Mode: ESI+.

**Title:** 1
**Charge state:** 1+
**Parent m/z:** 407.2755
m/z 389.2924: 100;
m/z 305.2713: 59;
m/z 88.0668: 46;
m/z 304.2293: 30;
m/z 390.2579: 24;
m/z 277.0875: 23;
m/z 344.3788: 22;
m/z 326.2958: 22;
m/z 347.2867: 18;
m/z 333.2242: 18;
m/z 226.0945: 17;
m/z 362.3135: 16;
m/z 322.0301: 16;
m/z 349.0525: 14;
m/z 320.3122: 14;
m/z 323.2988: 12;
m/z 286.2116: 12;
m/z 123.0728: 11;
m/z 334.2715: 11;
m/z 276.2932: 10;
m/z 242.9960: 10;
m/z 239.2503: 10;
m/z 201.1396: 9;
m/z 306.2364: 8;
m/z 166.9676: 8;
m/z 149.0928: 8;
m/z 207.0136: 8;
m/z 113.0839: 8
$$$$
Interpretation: No confident match or formula. Elutes at 5.1 min.

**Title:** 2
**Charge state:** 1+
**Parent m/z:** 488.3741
m/z 251.1645: 100 "C15H23O3+";
m/z 233.1538: 83 "C15H21O2+";
m/z 205.1590: 39 "C14H21O+";
m/z 195.1381: 20 "C12H19O2+";
m/z 209.1539: 18 "C13H21O2+";
m/z 345.2062: 16 "C21H29O4+";
m/z 135.0806: 14 "C9H11O+";
m/z 215.1435: 11 "C15H19O+";
m/z 191.1438: 11 "C13H19O+";
m/z 453.3361: 10 "C30H45O3+";
m/z 471.3460: 9 "C30H47O4+";
m/z 163.1482: 9 "C12H19+";
m/z 181.0860: 8 "C10H13O3+";
m/z 177.0910: 7 "C11H13O2+";
m/z 187.1481: 6 "C14H19+";
m/z 165.1641: 6 "C12H21+";
m/z 219.0652: 6 "C12H11O4+";
m/z 139.0757: 5 "C8H11O2+";
m/z 135.1172: 5 "C10H15+";
m/z 149.1326: 5 "C11H17+";
m/z 153.1279: 4 "C10H17O+";
m/z 153.0908: 4;
m/z 163.0755: 4;
m/z 167.0701: 4;
m/z 149.0966: 3;
m/z 163.1121: 3;
m/z 123.0806: 3;
m/z 177.1630: 3
$$$$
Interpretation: Ion formula C30H50NO4+; adduct and structure open. Elutes at 31.1 min.

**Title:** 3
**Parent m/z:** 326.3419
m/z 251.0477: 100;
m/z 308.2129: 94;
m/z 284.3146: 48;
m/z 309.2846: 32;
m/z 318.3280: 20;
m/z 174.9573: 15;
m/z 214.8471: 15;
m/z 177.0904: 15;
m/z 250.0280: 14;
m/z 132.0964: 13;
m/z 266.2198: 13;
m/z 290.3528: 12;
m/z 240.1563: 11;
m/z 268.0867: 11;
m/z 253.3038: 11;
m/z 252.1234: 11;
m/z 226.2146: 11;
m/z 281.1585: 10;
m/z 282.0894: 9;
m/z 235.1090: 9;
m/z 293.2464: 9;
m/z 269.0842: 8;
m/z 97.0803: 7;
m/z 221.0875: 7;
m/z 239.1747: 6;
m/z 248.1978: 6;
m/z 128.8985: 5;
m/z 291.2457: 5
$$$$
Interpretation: No annotation. Elutes at 35.0 min.

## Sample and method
Organism or sample type: Homo sapiens
Acquired on: LTQ Orbitrap Velos
Time: 0 h
Material: primary lung fibroblasts
Method: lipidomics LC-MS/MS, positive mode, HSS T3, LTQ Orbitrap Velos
Treatment: mock infection (no virus)
Dataset: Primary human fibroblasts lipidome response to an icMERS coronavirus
